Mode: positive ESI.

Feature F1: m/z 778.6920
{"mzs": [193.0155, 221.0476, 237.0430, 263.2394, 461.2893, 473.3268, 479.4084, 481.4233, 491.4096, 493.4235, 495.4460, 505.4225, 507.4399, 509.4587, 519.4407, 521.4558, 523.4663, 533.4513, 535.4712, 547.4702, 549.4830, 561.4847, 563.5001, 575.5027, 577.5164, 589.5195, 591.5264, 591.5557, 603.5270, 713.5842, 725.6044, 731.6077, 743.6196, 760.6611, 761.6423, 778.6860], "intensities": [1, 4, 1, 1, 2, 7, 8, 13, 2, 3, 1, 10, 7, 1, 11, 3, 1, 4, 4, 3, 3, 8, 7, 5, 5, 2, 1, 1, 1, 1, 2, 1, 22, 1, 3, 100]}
triacylglycerol; TG 45:2; C48H88O6; [M+NH4]+. tR 9.8 min.
Fragment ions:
  m/z 479.4084 C30H55O4+
  m/z 481.4233 C30H57O4+
  m/z 491.4096 C31H55O4+
  m/z 493.4235 C31H57O4+
  m/z 505.4225 C32H57O4+
  m/z 507.4399 C32H59O4+
  m/z 509.4587 C32H61O4+
  m/z 519.4407 C33H59O4+
  m/z 521.4558 C33H61O4+
  m/z 535.4712 C34H63O4+
  m/z 547.4702 C35H63O4+
  m/z 561.4847 C36H65O4+
  m/z 563.5001 C36H67O4+
  m/z 575.5027 C37H67O4+
  m/z 577.5164 C37H69O4+
  m/z 589.5195 C38H69O4+
  m/z 778.6860 precursor

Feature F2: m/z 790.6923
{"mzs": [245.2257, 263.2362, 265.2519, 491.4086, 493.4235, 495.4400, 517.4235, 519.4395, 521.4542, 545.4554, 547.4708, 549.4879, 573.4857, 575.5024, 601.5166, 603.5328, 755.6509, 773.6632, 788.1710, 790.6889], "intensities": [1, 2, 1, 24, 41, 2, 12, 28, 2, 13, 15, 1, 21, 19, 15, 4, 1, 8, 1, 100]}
Level 3: TG 46:3 | C49H88O6 | [M+NH4]+. Sum composition; the individual chains are not resolved. tR 9.7 min.
Fragment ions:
  m/z 491.4086 C31H55O4+
  m/z 493.4235 C31H57O4+
  m/z 495.4400 C31H59O4+
  m/z 517.4235 C33H57O4+
  m/z 519.4395 C33H59O4+
  m/z 521.4542 C33H61O4+
  m/z 545.4554 C35H61O4+
  m/z 547.4708 C35H63O4+
  m/z 573.4857 C37H65O4+
  m/z 575.5024 C37H67O4+
  m/z 601.5166 C39H69O4+
  m/z 603.5328 C39H71O4+
  m/z 773.6632 C49H89O6+
  m/z 790.6889 precursor

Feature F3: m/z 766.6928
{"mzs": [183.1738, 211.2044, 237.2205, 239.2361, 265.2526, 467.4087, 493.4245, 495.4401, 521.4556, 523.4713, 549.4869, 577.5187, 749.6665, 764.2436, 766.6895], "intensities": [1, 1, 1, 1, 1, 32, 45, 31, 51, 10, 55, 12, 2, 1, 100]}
Lipid: TG 44:1 (C47H88O6, [M+NH4]+). Sum composition; the individual chains are not resolved. tR 9.8 min.
Fragment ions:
  m/z 467.4087 C29H55O4+
  m/z 493.4245 C31H57O4+
  m/z 495.4401 C31H59O4+
  m/z 521.4556 C33H61O4+
  m/z 523.4713 C33H63O4+
  m/z 549.4869 C35H65O4+
  m/z 577.5187 C37H69O4+
  m/z 766.6895 precursor

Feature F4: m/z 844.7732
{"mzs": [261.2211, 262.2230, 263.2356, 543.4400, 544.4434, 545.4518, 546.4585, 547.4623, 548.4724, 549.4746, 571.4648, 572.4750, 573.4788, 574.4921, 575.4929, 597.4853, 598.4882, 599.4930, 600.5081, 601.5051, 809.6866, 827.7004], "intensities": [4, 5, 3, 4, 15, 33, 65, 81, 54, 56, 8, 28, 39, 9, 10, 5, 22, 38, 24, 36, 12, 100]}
Not annotated. tR 9.8 min.

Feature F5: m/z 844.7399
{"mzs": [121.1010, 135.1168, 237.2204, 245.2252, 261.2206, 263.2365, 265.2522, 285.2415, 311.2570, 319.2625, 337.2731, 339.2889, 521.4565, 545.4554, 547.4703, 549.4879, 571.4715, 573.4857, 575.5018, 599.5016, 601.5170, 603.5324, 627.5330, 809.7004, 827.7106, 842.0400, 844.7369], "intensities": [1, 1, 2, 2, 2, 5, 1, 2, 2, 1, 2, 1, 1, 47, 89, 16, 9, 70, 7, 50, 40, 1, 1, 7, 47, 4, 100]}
[M+NH4]+ of TG 50:4, C53H94O6 (rule-based lipid annotation). tR 10.0 min.
Fragment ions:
  m/z 263.2365 C18H31O+
  m/z 545.4554 C35H61O4+
  m/z 547.4703 C35H63O4+
  m/z 549.4879 C35H65O4+
  m/z 571.4715 C37H63O4+
  m/z 573.4857 C37H65O4+
  m/z 575.5018 C37H67O4+
  m/z 599.5016 C39H67O4+
  m/z 601.5170 C39H69O4+
  m/z 809.7004 C53H93O5+
  m/z 827.7106 C53H95O6+
  m/z 844.7369 precursor

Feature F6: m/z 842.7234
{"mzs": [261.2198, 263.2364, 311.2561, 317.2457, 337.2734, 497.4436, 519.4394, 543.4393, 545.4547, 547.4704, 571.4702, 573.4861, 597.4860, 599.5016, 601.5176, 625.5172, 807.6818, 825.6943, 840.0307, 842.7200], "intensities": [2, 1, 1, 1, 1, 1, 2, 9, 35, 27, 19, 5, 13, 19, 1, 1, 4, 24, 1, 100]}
[M+NH4]+ of TG 50:5, C53H92O6 (rule-based lipid annotation). tR 9.8 min.
Fragment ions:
  m/z 261.2198 C18H29O+
  m/z 519.4394 C33H59O4+
  m/z 543.4393 C35H59O4+
  m/z 545.4547 C35H61O4+
  m/z 547.4704 C35H63O4+
  m/z 571.4702 C37H63O4+
  m/z 573.4861 C37H65O4+
  m/z 597.4860 C39H65O4+
  m/z 599.5016 C39H67O4+
  m/z 807.6818 C53H91O5+
  m/z 825.6943 C53H93O6+
  m/z 842.7200 precursor

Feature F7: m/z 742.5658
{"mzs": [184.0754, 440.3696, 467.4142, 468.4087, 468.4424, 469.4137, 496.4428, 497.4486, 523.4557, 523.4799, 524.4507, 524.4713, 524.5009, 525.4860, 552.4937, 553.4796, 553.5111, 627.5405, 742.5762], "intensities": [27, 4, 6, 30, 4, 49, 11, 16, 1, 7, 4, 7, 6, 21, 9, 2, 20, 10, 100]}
Unassigned. tR 9.8 min.

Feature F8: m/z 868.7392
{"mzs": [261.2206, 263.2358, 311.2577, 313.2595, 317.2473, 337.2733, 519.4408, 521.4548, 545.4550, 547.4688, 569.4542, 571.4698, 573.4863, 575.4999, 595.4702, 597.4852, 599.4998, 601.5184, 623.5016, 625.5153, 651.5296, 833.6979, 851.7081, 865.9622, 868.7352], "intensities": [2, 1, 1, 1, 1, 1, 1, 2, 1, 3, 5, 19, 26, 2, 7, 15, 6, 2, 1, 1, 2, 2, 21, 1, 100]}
triacylglycerol; TG 52:6; C55H94O6; [M+NH4]+. tR 9.9 min.
Fragment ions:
  m/z 261.2206 C18H29O+
  m/z 521.4548 C33H61O4+
  m/z 547.4688 C35H63O4+
  m/z 569.4542 C37H61O4+
  m/z 571.4698 C37H63O4+
  m/z 573.4863 C37H65O4+
  m/z 575.4999 C37H67O4+
  m/z 595.4702 C39H63O4+
  m/z 597.4852 C39H65O4+
  m/z 599.4998 C39H67O4+
  m/z 601.5184 C39H69O4+
  m/z 623.5016 C41H67O4+
  m/z 625.5153 C41H69O4+
  m/z 833.6979 C55H93O5+
  m/z 851.7081 C55H95O6+
  m/z 868.7352 precursor

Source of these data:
Organism or sample type: Homo sapiens
Run details: material: plasma
Title: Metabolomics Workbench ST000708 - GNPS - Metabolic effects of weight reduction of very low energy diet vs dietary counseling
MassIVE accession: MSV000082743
